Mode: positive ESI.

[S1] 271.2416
moderate, 5-30%: 95.086 [C7H11+], 107.086 [C8H11+], 109.102 [C8H13+], 119.086 [C9H11+], 121.101 [C9H13+], 123.117 [C9H15+], 147.117 [C11H15+], 149.133 [C11H17+], 161.133 [C12H17+], 163.148 [C12H19+], 175.148 [C13H19+], 201.164 [C15H21+], 215.179 [C16H23+]
intense, >30%: 271.242 [C20H31+ precursor]
Interpretation: Composition C20H31+; not identified further. Confidence 1.00. RT = 12.4 min

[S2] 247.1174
faint, <5%: 73.029, 176.972, 181.086
moderate, 5-30%: 99.045 [C5H7O2+], 103.076 [C5H11O2+], 109.029 [C6H5O2+], 127.039 [C6H7O3+], 145.050 [C6H9O4+], 194.134, 203.139, 247.117 [C11H19O6+ precursor]
intense, >30%: 57.071 [C4H9+], 85.065 [C5H9O+], 97.029 [C5H5O2+]
Interpretation: Composition C11H19O6+; not identified further. Confidence 1.00. RT = 12.4 min

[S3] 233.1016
moderate, 5-30%: 81.908, 145.049 [C6H9O4+], 168.925, 191.941, 192.127, 194.941, 209.952, 222.189, 233.103 [C10H17O6+ precursor]
intense, >30%: 71.050 [C4H7O+], 97.029 [C5H5O2+], 99.044 [C5H7O2+], 109.029 [C6H5O2+], 127.039 [C6H7O3+]
Interpretation: Composition C10H17O6+; not identified further. Confidence 0.98. RT = 12.4 min

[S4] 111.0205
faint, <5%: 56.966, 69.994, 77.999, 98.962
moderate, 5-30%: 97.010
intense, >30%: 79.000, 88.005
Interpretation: Unassigned. RT = 12.5 min

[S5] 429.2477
faint, <5%: 165.091, 221.869, 313.165, 327.178
moderate, 5-30%: 81.034 [C5H5O+], 85.065 [C5H9O+], 109.029 [C6H5O2+], 159.102 [C8H15O3+], 211.096 [C11H15O4+], 225.112 [C12H17O4+]
intense, >30%: 57.071 [C4H9+], 71.086 [C5H11+], 99.081 [C6H11O+], 127.039 [C6H7O3+]
Interpretation: Composition C22H37O8+; not identified further. Class: Saccharolipids. Confidence 1.00. RT = 12.5 min

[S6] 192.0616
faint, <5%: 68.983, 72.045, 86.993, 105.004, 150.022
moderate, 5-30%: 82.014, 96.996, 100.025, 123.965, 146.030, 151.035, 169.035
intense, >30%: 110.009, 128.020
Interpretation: Unknown. RT = 12.5 min

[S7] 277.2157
moderate, 5-30%: 67.055 [C5H7+], 79.055 [C6H7+], 81.071 [C6H9+], 93.070 [C7H9+], 95.086 [C7H11+], 107.086 [C8H11+], 109.102 [C8H13+], 125.096 [C8H13O+], 147.117 [C11H15+], 149.133 [C11H17+], 259.205
intense, >30%: 121.101 [C9H13+], 135.117 [C10H15+], 277.216 [C18H29O2+ precursor]
Interpretation: Composition C18H29O2+; not identified further. Confidence 1.00. RT = 12.5 min

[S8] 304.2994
faint, <5%: 93.070 [C7H9+], 109.102 [C8H13+], 216.193
moderate, 5-30%: 58.066 [C3H8N+], 67.055 [C5H7+], 81.070 [C6H9+], 91.055 [C7H7+], 95.086 [C7H11+], 98.061, 208.883, 212.237 [C14H30N+], 226.894, 280.868
intense, >30%: 304.299 [C21H38N+ precursor]
Interpretation: Benzododecinium, CCCCCCCCCCCC[N+](C)(C)Cc1ccccc1 or a close isomer (C21H38N, [M]+). Confidence 0.94. RT = 12.5 min.
Structure candidates for C21H38N [M]+, most likely first: Benzododecinium, CCCCCCCCCCCC[N+](C)(C)Cc1ccccc1: 0.94; not listed: 0.06

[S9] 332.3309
faint, <5%: 61.925, 70.953, 160.902, 170.043, 220.153, 320.782, 326.701
moderate, 5-30%: 58.066 [C3H8N+], 91.055 [C7H7+], 240.269 [C16H34N+], 285.853, 308.869
intense, >30%: 332.331 [C23H42N+ precursor]
Interpretation: Benzyl-dimethyl-tetradecylammonium, CCCCCCCCCCCCCC[N+](C)(C)Cc1ccccc1 or a close isomer (C23H42N, [M]+). Confidence 0.98. RT = 12.5 min.
Structure candidates for C23H42N [M]+, most likely first: Benzyl-dimethyl-tetradecylammonium, CCCCCCCCCCCCCC[N+](C)(C)Cc1ccccc1: 0.98; not listed: 0.02

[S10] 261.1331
moderate, 5-30%: 81.070 [C6H9+], 99.045 [C5H7O2+], 107.086 [C8H11+], 109.029 [C6H5O2+], 117.091 [C6H13O2+], 119.086 [C9H11+], 121.102 [C9H13+], 127.039 [C6H7O3+], 145.050 [C6H9O4+], 147.117 [C11H15+]
intense, >30%: 71.086 [C5H11+], 97.029 [C5H5O2+], 99.081 [C6H11O+], 261.132 [C12H21O6+ precursor]
Interpretation: Composition C12H21O6+; not identified further. Confidence 1.00. RT = 12.5 min

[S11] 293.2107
moderate, 5-30%: 67.055 [C5H7+], 79.055 [C6H7+], 81.070 [C6H9+], 93.070 [C7H9+], 95.086 [C7H11+], 107.086 [C8H11+], 109.102 [C8H13+], 121.101 [C9H13+], 133.101 [C10H13+], 149.133 [C11H17+], 159.117 [C12H15+], 173.133 [C13H17+]
intense, >30%: 135.117 [C10H15+], 293.211 [C18H29O3+ precursor]
Interpretation: Composition C18H29O3+; not identified further. Confidence 0.99. RT = 12.5 min

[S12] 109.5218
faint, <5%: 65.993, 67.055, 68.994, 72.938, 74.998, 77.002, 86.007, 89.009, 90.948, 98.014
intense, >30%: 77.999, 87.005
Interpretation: No annotation. RT = 12.6 min

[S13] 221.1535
faint, <5%: 81.070 [C6H9+], 93.070 [C7H9+], 95.086 [C7H11+], 107.086 [C8H11+], 119.086 [C9H11+], 133.101 [C10H13+], 161.132 [C12H17+]
moderate, 5-30%: 121.101 [C9H13+], 157.101 [C12H13+], 161.096 [C11H13O+], 185.132 [C14H17+], 193.101
intense, >30%: 203.143 [C14H19O+], 221.154 [C14H21O2+ precursor]
Interpretation: C14H21O2+; most likely C14H20O2 as [M+H]+. No structure assigned. Confidence 0.84. RT = 12.6 min

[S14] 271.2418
moderate, 5-30%: 81.070 [C6H9+], 95.086 [C7H11+], 107.086 [C8H11+], 109.102 [C8H13+], 121.101 [C9H13+], 123.117 [C9H15+], 147.117 [C11H15+], 149.133 [C11H17+], 161.133 [C12H17+], 163.148 [C12H19+], 175.148 [C13H19+], 201.164 [C15H21+], 215.180 [C16H23+]
intense, >30%: 271.242 [C20H31+ precursor]
Interpretation: Composition C20H31+; not identified further. Confidence 1.00. RT = 12.6 min

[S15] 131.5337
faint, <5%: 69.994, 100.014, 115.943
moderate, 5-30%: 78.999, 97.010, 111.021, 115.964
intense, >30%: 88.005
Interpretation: Unassigned. RT = 12.6 min

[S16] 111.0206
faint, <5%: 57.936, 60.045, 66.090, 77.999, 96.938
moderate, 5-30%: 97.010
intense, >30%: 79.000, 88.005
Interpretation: No confident match or formula. RT = 12.6 min

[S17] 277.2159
moderate, 5-30%: 79.055 [C6H7+], 81.070 [C6H9+], 93.070 [C7H9+], 95.086 [C7H11+], 107.086 [C8H11+], 109.101 [C8H13+], 121.101 [C9H13+], 133.101 [C10H13+], 147.117 [C11H15+], 149.133 [C11H17+], 213.922, 259.206 [C18H27O+]
intense, >30%: 135.117 [C10H15+], 277.216 [C18H29O2+ precursor]
Interpretation: Composition C18H29O2+; not identified further. Confidence 1.00. RT = 12.6 min

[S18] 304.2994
faint, <5%: 55.055 [C4H7+], 67.055 [C5H7+], 98.061, 107.086 [C8H11+], 109.101 [C8H13+]
moderate, 5-30%: 58.066 [C3H8N+], 81.070 [C6H9+], 91.055 [C7H7+], 95.086 [C7H11+], 208.883, 212.237 [C14H30N+], 226.894, 280.867
intense, >30%: 304.299 [C21H38N+ precursor]
Interpretation: Benzododecinium, CCCCCCCCCCCC[N+](C)(C)Cc1ccccc1 or a close isomer (C21H38N, [M]+). Confidence 0.94. RT = 12.6 min.
Structure candidates for C21H38N [M]+, most likely first: Benzododecinium, CCCCCCCCCCCC[N+](C)(C)Cc1ccccc1: 0.94; not listed: 0.06

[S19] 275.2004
moderate, 5-30%: 81.070 [C6H9+], 91.055 [C7H7+], 93.070 [C7H9+], 95.086 [C7H11+], 105.070 [C8H9+], 107.086 [C8H11+], 119.086 [C9H11+], 121.101 [C9H13+], 131.086 [C10H11+], 133.101 [C10H13+], 147.117 [C11H15+], 173.133 [C13H17+], 257.190
intense, >30%: 275.200 [C18H27O2+ precursor]
Interpretation: Composition C18H27O2+; not identified further. Confidence 1.00. RT = 12.7 min

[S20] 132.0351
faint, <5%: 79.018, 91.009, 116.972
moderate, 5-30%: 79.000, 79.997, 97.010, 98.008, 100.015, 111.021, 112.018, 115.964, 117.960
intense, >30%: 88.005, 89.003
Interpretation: Unknown. RT = 12.7 min

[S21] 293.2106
moderate, 5-30%: 67.055 [C5H7+], 79.055 [C6H7+], 81.070 [C6H9+], 93.071 [C7H9+], 95.086 [C7H11+], 107.086 [C8H11+], 109.101 [C8H13+], 119.086 [C9H11+], 133.101 [C10H13+], 135.117 [C10H15+], 149.133 [C11H17+]
intense, >30%: 121.101 [C9H13+], 275.200 [C18H27O2+], 293.211 [C18H29O3+ precursor]
Interpretation: Composition C18H29O3+; not identified further. Confidence 1.00. RT = 12.7 min

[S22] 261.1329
moderate, 5-30%: 81.071 [C6H9+], 87.013, 99.044 [C5H7O2+], 109.029 [C6H5O2+], 117.092 [C6H13O2+], 127.039 [C6H7O3+], 145.049 [C6H9O4+], 162.955, 196.937, 203.884
intense, >30%: 71.086 [C5H11+], 97.029 [C5H5O2+], 99.081 [C6H11O+], 261.132 [C12H21O6+ precursor]
Interpretation: Composition C12H21O6+; not identified further. Confidence 1.00. RT = 12.7 min

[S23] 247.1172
faint, <5%: 69.034, 73.029, 176.972
moderate, 5-30%: 99.044 [C5H7O2+], 103.076 [C5H11O2+], 109.029 [C6H5O2+], 127.039 [C6H7O3+], 145.050 [C6H9O4+], 194.134, 203.139, 247.118 [C11H19O6+ precursor]
intense, >30%: 57.071 [C4H9+], 85.065 [C5H9O+], 97.029 [C5H5O2+]
Interpretation: Composition C11H19O6+; not identified further. Confidence 1.00. RT = 12.7 min

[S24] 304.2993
faint, <5%: 67.055 [C5H7+], 93.070 [C7H9+], 95.086 [C7H11+], 98.061, 107.086 [C8H11+], 109.102 [C8H13+], 226.893, 280.869
moderate, 5-30%: 58.066 [C3H8N+], 81.071 [C6H9+], 91.055 [C7H7+], 208.884, 212.237 [C14H30N+]
intense, >30%: 304.299 [C21H38N+ precursor]
Interpretation: Composition C21H38N+; not identified further. Class: Benzene and substituted derivatives. Confidence 0.99. RT = 12.8 min

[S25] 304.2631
faint, <5%: 58.066 [C3H8N+], 67.055 [C5H7+], 69.070 [C5H9+], 81.070 [C6H9+], 95.086 [C7H11+], 98.060 [C5H8NO+], 107.086 [C8H11+], 109.102 [C8H13+], 208.883, 226.894, 280.868
moderate, 5-30%: 91.055 [C7H7+], 212.237 [C14H30N+]
intense, >30%: 304.264 [C20H34NO+ precursor]
Interpretation: Composition C20H34NO+; not identified further. Confidence 0.97. RT = 12.8 min

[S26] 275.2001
moderate, 5-30%: 95.086 [C7H11+], 105.070 [C8H9+], 121.101 [C9H13+], 131.085 [C10H11+], 133.101 [C10H13+], 135.081 [C9H11O+], 145.101 [C11H13+], 157.101 [C12H13+], 159.117 [C12H15+], 199.148 [C15H19+], 257.190 [C18H25O+]
intense, >30%: 119.086 [C9H11+], 173.133 [C13H17+], 275.201 [C18H27O2+ precursor]
Interpretation: Composition C18H27O2+; not identified further. Confidence 1.00. RT = 12.9 min

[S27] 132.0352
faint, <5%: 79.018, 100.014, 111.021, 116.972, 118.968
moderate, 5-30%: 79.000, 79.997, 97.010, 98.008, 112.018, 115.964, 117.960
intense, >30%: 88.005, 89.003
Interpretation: Unknown. RT = 12.9 min

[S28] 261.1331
faint, <5%: 73.029, 128.096, 175.111, 213.044
moderate, 5-30%: 99.044 [C5H7O2+], 109.029 [C6H5O2+], 117.091 [C6H13O2+], 127.039 [C6H7O3+], 145.050 [C6H9O4+], 222.049, 261.132 [C12H21O6+ precursor]
intense, >30%: 71.086 [C5H11+], 97.029 [C5H5O2+], 99.081 [C6H11O+]
Interpretation: Composition C12H21O6+; not identified further. Confidence 1.00. RT = 12.9 min

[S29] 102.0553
faint, <5%: 50.935
moderate, 5-30%: 56.965, 70.013, 79.019, 93.074
intense, >30%: 60.045 [C2H6NO+]
Interpretation: Composition C4H8NO2+; not identified further. Confidence 0.99. RT = 12.9 min

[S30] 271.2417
moderate, 5-30%: 81.071 [C6H9+], 95.086 [C7H11+], 107.086 [C8H11+], 109.101 [C8H13+], 119.086 [C9H11+], 123.117 [C9H15+], 147.117 [C11H15+], 149.133 [C11H17+], 161.133 [C12H17+], 163.148 [C12H19+], 175.148 [C13H19+], 201.164 [C15H21+], 215.180 [C16H23+]
intense, >30%: 271.242 [C20H31+ precursor]
Interpretation: Composition C20H31+; not identified further. Confidence 1.00. RT = 12.9 min

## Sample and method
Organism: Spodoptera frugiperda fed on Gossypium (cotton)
Mass spectrometer: Q Exactive
Preparation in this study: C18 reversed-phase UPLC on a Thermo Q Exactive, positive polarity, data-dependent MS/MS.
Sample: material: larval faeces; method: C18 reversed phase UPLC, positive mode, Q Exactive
Project: Massive Cotton pos gutcontent faeces
MassIVE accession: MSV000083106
